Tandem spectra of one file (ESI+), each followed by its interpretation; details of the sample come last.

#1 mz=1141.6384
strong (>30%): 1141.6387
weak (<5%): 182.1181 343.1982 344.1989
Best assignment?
Emodepside, CC(C)CC1C(=O)OC(Cc2ccc(N3CCOCC3)cc2)C(=O)N(C)C(CC(C)C)C(=O)OC(C)C(=O)N(C)C(CC(C)C)C(=O)OC(Cc2ccc(N3CCOCC3)cc2)C(=O)N(C)C(CC(C)C)C(=O)OC(C)C(=O)N1C or a close isomer (C60H90N6O14, [M+Na]+). RT = 545 s.
Peak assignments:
182.1181 C10H16NO2+
1141.6387 C60H90N6NaO14+ (precursor)
Candidates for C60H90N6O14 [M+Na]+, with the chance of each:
Emodepside, CC(C)CC1C(=O)OC(Cc2ccc(N3CCOCC3)cc2)C(=O)N(C)C(CC(C)C)C(=O)OC(C)C(=O)N(C)C(CC(C)C)C(=O)OC(Cc2ccc(N3CCOCC3)cc2)C(=O)N(C)C(CC(C)C)C(=O)OC(C)C(=O)N1C (0.93)
other (0.07)

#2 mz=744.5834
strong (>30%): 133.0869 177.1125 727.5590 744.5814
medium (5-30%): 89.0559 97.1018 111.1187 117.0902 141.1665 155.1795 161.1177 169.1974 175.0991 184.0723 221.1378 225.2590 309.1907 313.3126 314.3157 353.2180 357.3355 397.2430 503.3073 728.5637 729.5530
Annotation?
C38H82NO12+; most likely C38H78O12 as [M+NH4]+. No structure assigned. RT = 613 s.
Peak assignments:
97.1018 C7H13+
117.0902 C6H13O2+
155.1795 C11H23+
161.1177 C8H17O3+
221.1378 C10H21O5+
225.2590 C16H33+
309.1907 C14H29O7+
313.3126 C20H41O2+
353.2180 C16H33O8+
357.3355 C22H45O3+
397.2430 C18H37O9+
503.3073 C22H47O12+
727.5590 C38H79O12+ (loss of NH3)
744.5814 C38H82NO12+ (precursor)
Candidates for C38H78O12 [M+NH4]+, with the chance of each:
CCCCCCCCCCCCCCCCOCCOCCOCCOCCOCCOCCOCCOCCOCCOCCOCCO (0.43)
other (0.57)

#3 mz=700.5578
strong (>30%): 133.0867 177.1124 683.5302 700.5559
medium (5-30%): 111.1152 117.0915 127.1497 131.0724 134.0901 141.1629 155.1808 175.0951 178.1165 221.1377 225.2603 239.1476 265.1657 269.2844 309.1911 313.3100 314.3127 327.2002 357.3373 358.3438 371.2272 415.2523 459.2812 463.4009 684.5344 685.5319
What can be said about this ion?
C36H78NO11+; most likely C36H74O11 as [M+NH4]+. No structure assigned. Class: Organooxygen compounds. RT = 615 s.
Peak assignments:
111.1152 C8H15+
117.0915 C6H13O2+
127.1497 C9H19+
141.1629 C10H21+
155.1808 C11H23+
175.0951 C8H15O4+
221.1377 C10H21O5+
239.1476 C10H23O6+
265.1657 C12H25O6+
269.2844 C18H37O+
309.1911 C14H29O7+
313.3100 C20H41O2+
327.2002 C14H31O8+
357.3373 C22H45O3+
371.2272 C16H35O9+
415.2523 C18H39O10+
459.2812 C20H43O11+
463.4009 C26H55O6+
683.5302 C36H75O11+ (loss of NH3)
700.5559 C36H78NO11+ (precursor)
Candidates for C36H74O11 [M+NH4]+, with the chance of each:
CCCCCCCCCCCCCCCCOCCOCCOCCOCCOCCOCCOCCOCCOCCOCCO (0.44)
other (0.56)

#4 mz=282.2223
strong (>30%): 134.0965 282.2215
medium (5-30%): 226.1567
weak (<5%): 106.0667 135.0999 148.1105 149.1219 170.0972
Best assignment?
C20H28N+; most likely C20H27N as [M+H]+. No structure assigned. Class: Benzene and substituted derivatives. RT = 582 s.
Peak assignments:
106.0667 C7H8N+
134.0965 C9H12N+
148.1105 C10H14N+
170.0972 C12H12N+
226.1567 C16H20N+ (loss of C4H8)
282.2215 C20H28N+ (precursor)
Candidates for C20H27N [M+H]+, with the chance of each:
DBDPA, CC(C)(C)c1ccc(Nc2ccc(C(C)(C)C)cc2)cc1 (0.28)
other (0.72)

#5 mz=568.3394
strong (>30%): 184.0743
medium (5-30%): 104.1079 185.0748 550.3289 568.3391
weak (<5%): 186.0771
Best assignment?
Level 3: LPC 22:6 | C30H50NO7P | [M+H]+. RT = 438 s.
Peak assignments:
104.1079 C5H14NO+
550.3289 C30H49NO6P+ (loss of H2O)
568.3391 C30H51NO7P+ (precursor)

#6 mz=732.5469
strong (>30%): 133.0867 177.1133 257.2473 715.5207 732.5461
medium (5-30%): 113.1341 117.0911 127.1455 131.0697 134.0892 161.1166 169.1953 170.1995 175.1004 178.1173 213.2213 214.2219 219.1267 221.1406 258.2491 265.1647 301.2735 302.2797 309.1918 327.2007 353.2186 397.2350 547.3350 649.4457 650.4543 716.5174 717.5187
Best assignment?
The ion is C36H78NO13+. Class: Organooxygen compounds. RT = 501 s.
Peak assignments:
113.1341 C8H17+
117.0911 C6H13O2+
131.0697 C6H11O3+
161.1166 C8H17O3+
169.1953 C12H25+
213.2213 C14H29O+
257.2473 C16H33O2+
265.1647 C12H25O6+
301.2735 C18H37O3+
309.1918 C14H29O7+
327.2007 C14H31O8+
353.2186 C16H33O8+
397.2350 C25H33O4+
547.3350 C24H51O13+
715.5207 C36H75O13+ (loss of NH3)
716.5174 C35H74NO13+ (loss of CH4)
732.5461 C36H78NO13+ (precursor)

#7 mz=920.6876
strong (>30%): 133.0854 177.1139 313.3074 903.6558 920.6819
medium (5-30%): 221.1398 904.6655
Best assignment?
The ion is C46H98NO16+. Class: Organooxygen compounds. RT = 604 s.
Peak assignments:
221.1398 C10H21O5+
313.3074 C20H41O2+
903.6558 C46H95O16+ (loss of NH3)
904.6655 C45H94NO16+ (loss of CH4)
920.6819 C46H98NO16+ (precursor)

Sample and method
Source given for the study: Homo sapiens
Mass spectrometer: maXis
Health: no asthma
Material: child mattress dust
Project: Mattress Dust
Keywords: asthma
